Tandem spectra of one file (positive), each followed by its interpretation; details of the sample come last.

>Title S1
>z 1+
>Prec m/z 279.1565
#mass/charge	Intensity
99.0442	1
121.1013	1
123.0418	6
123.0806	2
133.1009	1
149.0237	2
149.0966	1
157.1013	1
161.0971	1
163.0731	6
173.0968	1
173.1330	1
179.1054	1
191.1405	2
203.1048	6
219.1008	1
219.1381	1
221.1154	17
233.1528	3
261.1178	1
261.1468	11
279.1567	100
The ion is C14H24NaO4+. Observed at 6.8 min.
Peak formulas, by exact mass: 99.0442 C5H7O2+; 121.1013 C9H13+; 123.0418 C5H8NaO2+; 123.0806 C8H11O+; 133.1009 C10H13+; 149.0966 C10H13O+; 157.1013 C12H13+; 161.0971 C11H13O+; 163.0731 C8H12NaO2+; 173.0968 C12H13O+; 173.1330 C13H17+; 179.1054 C9H16NaO2+; 191.1405 C11H20NaO+ (C3H4O3 lost); 203.1048 C11H16NaO2+ (C3H8O2 lost); 219.1381 C14H19O2+ (H5NaO2 lost); 221.1154 C11H18NaO3+ (C3H6O lost); 261.1468 C14H22NaO3+ (H2O lost); 279.1567 C14H24NaO4+ (precursor)

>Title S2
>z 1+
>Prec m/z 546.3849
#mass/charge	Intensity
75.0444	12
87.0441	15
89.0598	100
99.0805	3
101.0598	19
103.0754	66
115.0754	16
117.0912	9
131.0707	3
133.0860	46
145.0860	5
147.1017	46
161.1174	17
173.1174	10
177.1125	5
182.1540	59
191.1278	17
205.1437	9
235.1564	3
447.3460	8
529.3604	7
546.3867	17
The ion is C25H56NO11+. Likely class: Organooxygen compounds. Observed at 6.1 min.
Peak formulas, by exact mass: 75.0444 C3H7O2+; 87.0441 C4H7O2+; 89.0598 C4H9O2+; 101.0598 C5H9O2+; 103.0754 C5H11O2+; 115.0754 C6H11O2+; 117.0912 C6H13O2+; 133.0860 C6H13O3+; 145.0860 C7H13O3+; 147.1017 C7H15O3+; 161.1174 C8H17O3+; 173.1174 C9H17O3+; 177.1125 C8H17O4+; 182.1540 C11H20NO+; 191.1278 C9H19O4+; 205.1437 C10H21O4+; 529.3604 C25H53O11+ (NH3 lost); 546.3867 C25H56NO11+ (precursor)

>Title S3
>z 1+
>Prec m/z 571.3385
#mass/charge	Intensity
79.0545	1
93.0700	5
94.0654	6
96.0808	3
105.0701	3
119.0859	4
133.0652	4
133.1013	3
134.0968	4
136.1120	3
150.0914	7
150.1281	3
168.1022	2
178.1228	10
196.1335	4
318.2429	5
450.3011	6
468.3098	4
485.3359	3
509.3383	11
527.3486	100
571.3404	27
Likely formula C32H46N2O7 ([M+H]+, ion C32H47N2O7+). Observed at 6.8 min.
Peak formulas, by exact mass: 93.0700 C7H9+; 94.0654 C6H8N+; 119.0859 C9H11+; 133.0652 C9H9O+; 150.0914 C9H12NO+; 178.1228 C11H16NO+; 318.2429 C20H32NO2+; 450.3011 C29H40NO3+; 509.3383 C31H45N2O4+ (CH2O3 lost); 527.3486 C31H47N2O5+ (CO2 lost); 571.3404 C32H47N2O7+ (precursor)

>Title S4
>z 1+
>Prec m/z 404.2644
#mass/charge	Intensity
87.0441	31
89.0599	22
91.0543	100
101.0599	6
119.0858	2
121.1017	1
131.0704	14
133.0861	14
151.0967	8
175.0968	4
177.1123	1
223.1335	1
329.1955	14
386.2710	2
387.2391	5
Likely formula C20H34O7 ([M+NH4]+, ion C20H38NO7+). Observed at 7.0 min.
Peak formulas, by exact mass: 87.0441 C4H7O2+; 89.0599 C4H9O2+; 91.0543 C7H7+; 101.0599 C5H9O2+; 131.0704 C6H11O3+; 133.0861 C6H13O3+; 151.0967 C6H15O4+; 175.0968 C8H15O4+; 329.1955 C17H29O6+ (C3H9NO lost); 387.2391 C20H35O7+ (NH3 lost)

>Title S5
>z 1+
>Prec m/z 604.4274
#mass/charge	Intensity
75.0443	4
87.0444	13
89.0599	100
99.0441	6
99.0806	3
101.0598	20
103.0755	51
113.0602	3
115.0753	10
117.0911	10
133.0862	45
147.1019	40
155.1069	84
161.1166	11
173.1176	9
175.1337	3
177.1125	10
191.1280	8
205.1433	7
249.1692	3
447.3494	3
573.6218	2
Likely formula C28H58O12 ([M+NH4]+, ion C28H62NO12+). Observed at 6.7 min.
Peak formulas, by exact mass: 87.0444 C4H7O2+; 89.0599 C4H9O2+; 99.0441 C5H7O2+; 101.0598 C5H9O2+; 103.0755 C5H11O2+; 115.0753 C6H11O2+; 117.0911 C6H13O2+; 133.0862 C6H13O3+; 147.1019 C7H15O3+; 155.1069 C9H15O2+; 161.1166 C8H17O3+; 173.1176 C9H17O3+; 177.1125 C8H17O4+; 191.1280 C9H19O4+; 205.1433 C10H21O4+

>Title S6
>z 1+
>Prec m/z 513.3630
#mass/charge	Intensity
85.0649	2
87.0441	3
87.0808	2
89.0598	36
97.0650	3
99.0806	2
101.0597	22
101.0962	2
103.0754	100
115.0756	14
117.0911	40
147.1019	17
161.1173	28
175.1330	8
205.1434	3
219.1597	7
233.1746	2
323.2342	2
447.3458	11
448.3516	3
Likely formula C25H52O10 ([M+H]+, ion C25H53O10+). Observed at 7.1 min.
Peak formulas, by exact mass: 89.0598 C4H9O2+; 101.0597 C5H9O2+; 103.0754 C5H11O2+; 115.0756 C6H11O2+; 117.0911 C6H13O2+; 147.1019 C7H15O3+; 161.1173 C8H17O3+; 175.1330 C9H19O3+; 219.1597 C11H23O4+

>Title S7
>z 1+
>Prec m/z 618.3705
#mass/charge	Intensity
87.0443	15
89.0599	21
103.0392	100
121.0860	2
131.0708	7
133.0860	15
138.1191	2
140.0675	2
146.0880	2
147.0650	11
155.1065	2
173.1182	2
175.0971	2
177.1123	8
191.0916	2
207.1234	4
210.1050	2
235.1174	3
Likely formula C27H52O14 ([M+NH4]+, ion C27H56NO14+). Likely class: Carboxylic acids and derivatives. Observed at 6.6 min.
Peak formulas, by exact mass: 87.0443 C4H7O2+; 89.0599 C4H9O2+; 103.0392 C4H7O3+; 131.0708 C6H11O3+; 133.0860 C6H13O3+; 147.0650 C6H11O4+; 177.1123 C8H17O4+

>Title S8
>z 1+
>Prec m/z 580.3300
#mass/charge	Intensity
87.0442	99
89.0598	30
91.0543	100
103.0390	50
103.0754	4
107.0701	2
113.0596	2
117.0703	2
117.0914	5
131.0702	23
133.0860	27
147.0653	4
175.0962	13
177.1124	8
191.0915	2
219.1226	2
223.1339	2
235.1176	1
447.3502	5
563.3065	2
Likely formula C27H46O12 ([M+NH4]+, ion C27H50NO12+). Observed at 7.1 min.
Peak formulas, by exact mass: 87.0442 C4H7O2+; 89.0598 C4H9O2+; 91.0543 C7H7+; 103.0390 C4H7O3+; 103.0754 C5H11O2+; 117.0914 C6H13O2+; 131.0702 C6H11O3+; 133.0860 C6H13O3+; 147.0653 C6H11O4+; 175.0962 C8H15O4+; 177.1124 C8H17O4+
Ranked candidates for C27H46O12 [M+NH4]+: O=C(O)COCCOCCOCCOCCOCCOCCOCCOCCOCCOCc1ccccc1 48%; O=C(COCCOCCOCCOCCOCCOCCOCCOCCOCCO)OCc1ccccc1 (in silico) 5%; none of these 47%

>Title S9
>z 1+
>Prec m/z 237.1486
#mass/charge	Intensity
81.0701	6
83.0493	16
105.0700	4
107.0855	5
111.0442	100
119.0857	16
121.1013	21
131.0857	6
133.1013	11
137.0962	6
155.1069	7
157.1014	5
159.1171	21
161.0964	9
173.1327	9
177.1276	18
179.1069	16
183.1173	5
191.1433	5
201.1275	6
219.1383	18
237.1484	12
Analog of 7-methylidene-10-oxo-4-propan-2-ylundec-5-enoic acid (C=C(C=CC(CCC(=O)O)C(C)C)CCC(C)=O); mass difference -16.0313, -CH4. Formula C14H20O3, [M+H]+. The scaffold is a hypothesis. Observed at 7.0 min.
Peak formulas, by exact mass: 81.0701 C6H9+; 105.0700 C8H9+; 107.0855 C8H11+; 111.0442 C6H7O2+; 119.0857 C9H11+; 121.1013 C9H13+; 131.0857 C10H11+; 133.1013 C10H13+; 137.0962 C9H13O+; 157.1014 C12H13+ (C2H8O3 lost); 159.1171 C12H15+ (C2H6O3 lost); 161.0964 C11H13O+ (C3H8O2 lost); 173.1327 C13H17+ (CH2O2 + H2O lost); 177.1276 C12H17O+ (C2H4O2 lost); 179.1069 C11H15O2+ (C3H6O lost); 183.1173 C14H15+ (3 H2O lost); 201.1275 C14H17O+ (2 H2O lost); 219.1383 C14H19O2+ (H2O lost); 237.1484 C14H21O3+ (precursor)

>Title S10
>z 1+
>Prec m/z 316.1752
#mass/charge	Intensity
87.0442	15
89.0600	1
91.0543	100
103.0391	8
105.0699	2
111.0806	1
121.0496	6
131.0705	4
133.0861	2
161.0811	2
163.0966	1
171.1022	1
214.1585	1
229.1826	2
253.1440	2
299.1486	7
Likely formula C15H22O6 ([M+NH4]+, ion C15H26NO6+). Likely class: Benzene and substituted derivatives. Observed at 6.4 min.
Peak formulas, by exact mass: 87.0442 C4H7O2+; 91.0543 C7H7+; 103.0391 C4H7O3+; 121.0496 C4H9O4+; 131.0705 C6H11O3+; 299.1486 C15H23O6+ (NH3 lost)
Ranked candidates for C15H22O6 [M+NH4]+: benzyl 2-[2-[2-(2-hydroxyethoxy)ethoxy]ethoxy]acetate, O=C(COCCOCCOCCO)OCc1ccccc1 18%; 2-[2-[2-(2-phenylmethoxyethoxy)ethoxy]ethoxy]acetic acid, O=C(O)COCCOCCOCCOCc1ccccc1 18%; none of these 64%

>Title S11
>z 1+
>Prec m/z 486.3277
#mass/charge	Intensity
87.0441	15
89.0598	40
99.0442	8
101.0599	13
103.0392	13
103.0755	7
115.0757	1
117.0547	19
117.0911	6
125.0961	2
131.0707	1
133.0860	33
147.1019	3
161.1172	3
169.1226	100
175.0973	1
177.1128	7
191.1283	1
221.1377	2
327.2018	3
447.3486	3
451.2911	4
Likely formula C22H44O10 ([M+NH4]+, ion C22H48NO10+). Observed at 6.8 min.
Peak formulas, by exact mass: 87.0441 C4H7O2+; 89.0598 C4H9O2+; 99.0442 C5H7O2+; 101.0599 C5H9O2+; 103.0392 C4H7O3+; 103.0755 C5H11O2+; 117.0547 C5H9O3+; 117.0911 C6H13O2+; 133.0860 C6H13O3+; 169.1226 C10H17O2+; 177.1128 C8H17O4+; 451.2911 C22H43O9+ (H2O + NH3 lost)

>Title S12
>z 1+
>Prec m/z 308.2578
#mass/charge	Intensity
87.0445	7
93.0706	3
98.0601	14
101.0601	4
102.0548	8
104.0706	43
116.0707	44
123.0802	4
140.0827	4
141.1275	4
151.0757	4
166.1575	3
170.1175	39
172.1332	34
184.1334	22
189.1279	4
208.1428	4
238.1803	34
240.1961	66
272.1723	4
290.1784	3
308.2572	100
The ion is C19H34NO2+. Observed at 7.0 min.
Peak formulas, by exact mass: 87.0445 C4H7O2+; 93.0706 C7H9+; 98.0601 C5H8NO+; 101.0601 C5H9O2+; 102.0548 C4H8NO2+; 104.0706 C4H10NO2+; 116.0707 C5H10NO2+; 123.0802 C8H11O+; 141.1275 C9H17O+; 151.0757 C9H11O2+; 170.1175 C9H16NO2+; 172.1332 C9H18NO2+; 184.1334 C10H18NO2+; 238.1803 C14H24NO2+ (C5H10 lost); 240.1961 C14H26NO2+ (C5H8 lost); 308.2572 C19H34NO2+ (precursor)

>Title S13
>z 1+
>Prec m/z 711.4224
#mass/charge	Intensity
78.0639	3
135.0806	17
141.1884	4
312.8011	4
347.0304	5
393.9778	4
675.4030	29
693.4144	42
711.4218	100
Formula only (level 4): C46H56F2O4, [M+H]+. Observed at 6.9 min.
Peak formulas, by exact mass: 135.0806 C9H11O+; 675.4030 C46H53F2O2+ (2 H2O lost); 693.4144 C46H55F2O3+ (H2O lost); 711.4218 C46H57F2O4+ (precursor)

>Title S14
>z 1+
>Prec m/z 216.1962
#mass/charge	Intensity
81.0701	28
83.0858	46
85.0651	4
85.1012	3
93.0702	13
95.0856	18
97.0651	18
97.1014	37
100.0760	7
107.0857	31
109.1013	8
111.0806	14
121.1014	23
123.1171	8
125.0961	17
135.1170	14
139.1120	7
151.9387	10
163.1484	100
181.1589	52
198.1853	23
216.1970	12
The ion is C12H26NO2+. Observed at 6.8 min.
Peak formulas, by exact mass: 81.0701 C6H9+; 83.0858 C6H11+; 93.0702 C7H9+; 95.0856 C7H11+; 97.0651 C6H9O+; 97.1014 C7H13+; 100.0760 C5H10NO+; 107.0857 C8H11+; 109.1013 C8H13+; 111.0806 C7H11O+; 121.1014 C9H13+ (C3H13NO2 lost); 123.1171 C9H15+ (C3H11NO2 lost); 135.1170 C10H15+ (C2H11NO2 lost); 139.1120 C9H15O+ (C3H11NO lost); 163.1484 C12H19+ (2 H2O + NH3 lost); 181.1589 C12H21O+ (H2O + NH3 lost); 198.1853 C12H24NO+ (H2O lost); 216.1970 C12H26NO2+ (precursor)

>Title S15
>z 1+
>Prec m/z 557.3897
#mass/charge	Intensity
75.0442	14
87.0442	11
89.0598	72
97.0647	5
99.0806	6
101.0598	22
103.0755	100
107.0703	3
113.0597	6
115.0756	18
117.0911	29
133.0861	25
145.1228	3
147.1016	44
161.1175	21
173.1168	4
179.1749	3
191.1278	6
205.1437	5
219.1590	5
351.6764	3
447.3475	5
Likely formula C27H56O11 ([M+H]+, ion C27H57O11+). Likely class: Organooxygen compounds. Observed at 7.2 min.
Peak formulas, by exact mass: 75.0442 C3H7O2+; 87.0442 C4H7O2+; 89.0598 C4H9O2+; 97.0647 C6H9O+; 99.0806 C6H11O+; 101.0598 C5H9O2+; 103.0755 C5H11O2+; 113.0597 C6H9O2+; 115.0756 C6H11O2+; 117.0911 C6H13O2+; 133.0861 C6H13O3+; 147.1016 C7H15O3+; 161.1175 C8H17O3+; 173.1168 C9H17O3+; 191.1278 C9H19O4+; 205.1437 C10H21O4+; 219.1590 C11H23O4+

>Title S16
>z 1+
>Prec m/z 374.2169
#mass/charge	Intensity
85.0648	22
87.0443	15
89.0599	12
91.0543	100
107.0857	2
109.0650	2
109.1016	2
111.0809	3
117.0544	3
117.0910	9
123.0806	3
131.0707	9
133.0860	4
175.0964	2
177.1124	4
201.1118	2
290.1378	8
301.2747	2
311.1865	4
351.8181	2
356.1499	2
Likely formula C18H28O7 ([M+NH4]+, ion C18H32NO7+). Observed at 7.1 min.
Peak formulas, by exact mass: 85.0648 C5H9O+; 87.0443 C4H7O2+; 89.0599 C4H9O2+; 91.0543 C7H7+; 117.0910 C6H13O2+; 131.0707 C6H11O3+
Ranked candidates for C18H28O7 [M+NH4]+: COC(=O)COCCOCCOCCOCCOCc1ccccc1 8%; O=C(CCOCCOCCOCCOCCO)OCc1ccccc1 8%; O=C(O)CCOCCOCCOCCOCCOCc1ccccc1 8%; none of these 76%

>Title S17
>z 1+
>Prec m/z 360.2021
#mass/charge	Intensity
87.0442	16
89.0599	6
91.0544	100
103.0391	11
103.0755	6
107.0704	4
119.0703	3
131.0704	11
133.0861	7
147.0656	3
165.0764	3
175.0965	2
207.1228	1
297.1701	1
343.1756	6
Likely formula C17H26O7 ([M+NH4]+, ion C17H30NO7+). Observed at 6.6 min.
Peak formulas, by exact mass: 87.0442 C4H7O2+; 89.0599 C4H9O2+; 91.0544 C7H7+; 103.0391 C4H7O3+; 103.0755 C5H11O2+; 131.0704 C6H11O3+; 133.0861 C6H13O3+; 343.1756 C17H27O7+ (NH3 lost)
Ranked candidates for C17H26O7 [M+NH4]+: O=C(COCCOCCOCCOCCO)OCc1ccccc1 11%; O=C(O)COCCOCCOCCOCCOCc1ccccc1 8%; none of these 81%

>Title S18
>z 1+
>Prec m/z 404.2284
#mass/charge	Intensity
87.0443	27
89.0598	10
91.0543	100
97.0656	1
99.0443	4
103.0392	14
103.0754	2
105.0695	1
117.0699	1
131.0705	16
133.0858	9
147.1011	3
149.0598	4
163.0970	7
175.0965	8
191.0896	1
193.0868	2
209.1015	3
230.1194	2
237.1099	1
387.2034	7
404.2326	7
Likely formula C19H30O8 ([M+NH4]+, ion C19H34NO8+). Likely class: Benzene and substituted derivatives. Observed at 6.7 min.
Peak formulas, by exact mass: 87.0443 C4H7O2+; 89.0598 C4H9O2+; 91.0543 C7H7+; 99.0443 C5H7O2+; 103.0392 C4H7O3+; 131.0705 C6H11O3+; 133.0858 C6H13O3+; 149.0598 C9H9O2+; 163.0970 C7H15O4+; 175.0965 C8H15O4+; 404.2326 C19H34NO8+ (precursor)
Ranked candidates for C19H30O8 [M+NH4]+: O=C(COCCOCCOCCOCCOCCO)OCc1ccccc1 34%; O=C(O)COCCOCCOCCOCCOCCOCc1ccccc1 28%; none of these 38%

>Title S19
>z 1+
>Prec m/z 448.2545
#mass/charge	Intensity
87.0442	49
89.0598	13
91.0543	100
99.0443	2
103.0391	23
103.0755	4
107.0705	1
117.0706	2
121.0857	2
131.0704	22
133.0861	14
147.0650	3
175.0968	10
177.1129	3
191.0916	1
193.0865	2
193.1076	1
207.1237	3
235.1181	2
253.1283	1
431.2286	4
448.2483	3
Likely formula C21H34O9 ([M+NH4]+, ion C21H38NO9+). Likely class: Benzene and substituted derivatives. Observed at 6.8 min.
Peak formulas, by exact mass: 87.0442 C4H7O2+; 89.0598 C4H9O2+; 91.0543 C7H7+; 103.0391 C4H7O3+; 103.0755 C5H11O2+; 131.0704 C6H11O3+; 133.0861 C6H13O3+; 175.0968 C8H15O4+; 431.2286 C21H35O9+ (NH3 lost)
Ranked candidates for C21H34O9 [M+NH4]+: O=C(O)COCCOCCOCCOCCOCCOCCOCc1ccccc1 29%; O=C(COCCOCCOCCOCCOCCOCCO)OCc1ccccc1 (in silico) 9%; none of these 62%

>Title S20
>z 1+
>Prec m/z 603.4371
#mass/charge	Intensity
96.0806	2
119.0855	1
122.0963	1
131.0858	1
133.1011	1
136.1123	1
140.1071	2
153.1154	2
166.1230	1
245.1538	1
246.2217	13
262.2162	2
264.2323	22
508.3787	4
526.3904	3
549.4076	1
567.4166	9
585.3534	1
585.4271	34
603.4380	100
The ion is C35H59N2O6+. Observed at 7.0 min.
Peak formulas, by exact mass: 96.0806 C6H10N+; 140.1071 C8H14NO+; 246.2217 C17H28N+; 262.2162 C17H28NO+; 264.2323 C17H30NO+; 508.3787 C33H50NO3+ (C2H9NO3 lost); 526.3904 C33H52NO4+ (C2H7NO2 lost); 567.4166 C35H55N2O4+ (2 H2O lost); 585.4271 C35H57N2O5+ (H2O lost); 603.4380 C35H59N2O6+ (precursor)

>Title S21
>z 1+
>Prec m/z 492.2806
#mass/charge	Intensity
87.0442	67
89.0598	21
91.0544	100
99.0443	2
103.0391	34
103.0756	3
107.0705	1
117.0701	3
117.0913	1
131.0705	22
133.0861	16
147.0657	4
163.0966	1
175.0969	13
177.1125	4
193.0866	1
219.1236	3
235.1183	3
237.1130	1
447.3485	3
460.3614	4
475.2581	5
Likely formula C23H38O10 ([M+NH4]+, ion C23H42NO10+). Observed at 7.0 min.
Peak formulas, by exact mass: 87.0442 C4H7O2+; 89.0598 C4H9O2+; 91.0544 C7H7+; 103.0391 C4H7O3+; 131.0705 C6H11O3+; 133.0861 C6H13O3+; 175.0969 C8H15O4+; 177.1125 C8H17O4+
Ranked candidates for C23H38O10 [M+NH4]+: O=C(O)COCCOCCOCCOCCOCCOCCOCCOCc1ccccc1 18%; O=C(COCCOCCOCCOCCOCCOCCOCCO)OCc1ccccc1 (in silico) 15%; none of these 67%

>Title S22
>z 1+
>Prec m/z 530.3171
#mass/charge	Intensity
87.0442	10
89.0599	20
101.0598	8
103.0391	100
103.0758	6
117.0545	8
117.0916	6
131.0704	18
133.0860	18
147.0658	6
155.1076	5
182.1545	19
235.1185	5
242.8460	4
Likely formula C23H44O12 ([M+NH4]+, ion C23H48NO12+). Likely class: Carboxylic acids and derivatives. Observed at 6.5 min.
Peak formulas, by exact mass: 87.0442 C4H7O2+; 89.0599 C4H9O2+; 101.0598 C5H9O2+; 103.0391 C4H7O3+; 103.0758 C5H11O2+; 117.0545 C5H9O3+; 117.0916 C6H13O2+; 131.0704 C6H11O3+; 133.0860 C6H13O3+; 147.0658 C6H11O4+; 155.1076 C9H15O2+; 182.1545 C11H20NO+; 235.1185 C10H19O6+

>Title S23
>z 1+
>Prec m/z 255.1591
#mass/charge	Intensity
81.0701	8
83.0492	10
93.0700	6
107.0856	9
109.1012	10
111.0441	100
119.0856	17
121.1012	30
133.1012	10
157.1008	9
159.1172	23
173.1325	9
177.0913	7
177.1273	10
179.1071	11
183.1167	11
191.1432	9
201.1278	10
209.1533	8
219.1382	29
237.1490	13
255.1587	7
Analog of 7-methylidene-10-oxo-4-propan-2-ylundec-5-enoic acid (C=C(C=CC(CCC(=O)O)C(C)C)CCC(C)=O); mass difference +1.9793, +O -CH2. Formula C14H22O4, [M+H]+. Treat the relationship as a lead only. Observed at 7.0 min.
Peak formulas, by exact mass: 81.0701 C6H9+; 83.0492 C5H7O+; 93.0700 C7H9+; 107.0856 C8H11+; 109.1012 C8H13+; 111.0441 C6H7O2+; 119.0856 C9H11+; 121.1012 C9H13+; 133.1012 C10H13+; 157.1008 C12H13+ (C2H10O4 lost); 159.1172 C12H15+ (C2H8O4 lost); 173.1325 C13H17+ (CH6O4 lost); 177.0913 C11H13O2+ (C3H10O2 lost); 177.1273 C12H17O+ (C2H6O3 lost); 179.1071 C11H15O2+ (C3H8O2 lost); 191.1432 C13H19O+ (CH2O2 + H2O lost); 201.1278 C14H17O+ (3 H2O lost); 219.1382 C14H19O2+ (2 H2O lost); 237.1490 C14H21O3+ (H2O lost); 255.1587 C14H23O4+ (precursor)

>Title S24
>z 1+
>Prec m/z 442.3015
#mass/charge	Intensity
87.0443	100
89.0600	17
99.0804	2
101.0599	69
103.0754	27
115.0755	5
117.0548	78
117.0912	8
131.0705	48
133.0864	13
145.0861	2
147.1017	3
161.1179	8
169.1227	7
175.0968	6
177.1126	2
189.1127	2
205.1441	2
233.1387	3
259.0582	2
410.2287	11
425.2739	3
Likely formula C20H40O9 ([M+NH4]+, ion C20H44NO9+). Observed at 6.5 min.
Peak formulas, by exact mass: 87.0443 C4H7O2+; 89.0600 C4H9O2+; 101.0599 C5H9O2+; 103.0754 C5H11O2+; 115.0755 C6H11O2+; 117.0548 C5H9O3+; 117.0912 C6H13O2+; 131.0705 C6H11O3+; 133.0864 C6H13O3+; 161.1179 C8H17O3+; 169.1227 C10H17O2+; 175.0968 C8H15O4+

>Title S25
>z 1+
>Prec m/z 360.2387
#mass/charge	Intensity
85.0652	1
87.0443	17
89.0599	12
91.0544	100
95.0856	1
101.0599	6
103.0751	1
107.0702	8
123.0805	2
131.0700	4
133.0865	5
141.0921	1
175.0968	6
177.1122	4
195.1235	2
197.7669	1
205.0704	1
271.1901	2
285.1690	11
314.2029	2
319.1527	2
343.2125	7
The ion is C18H34NO6+. Likely class: Benzene and substituted derivatives. Observed at 6.9 min.
Peak formulas, by exact mass: 87.0443 C4H7O2+; 89.0599 C4H9O2+; 91.0544 C7H7+; 101.0599 C5H9O2+; 107.0702 C4H11O3+; 133.0865 C6H13O3+; 175.0968 C8H15O4+; 177.1122 C8H17O4+; 285.1690 C15H25O5+ (C3H9NO lost); 343.2125 C18H31O6+ (NH3 lost)

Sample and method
Sample origin: Pseudo-nitzschia subpacifica
MS platform: Q-Exactive
Material: culture dissolved organic matter
Extract: filtered (DOM)
Dataset: Pseudonitzschia Metabolomes
Keywords: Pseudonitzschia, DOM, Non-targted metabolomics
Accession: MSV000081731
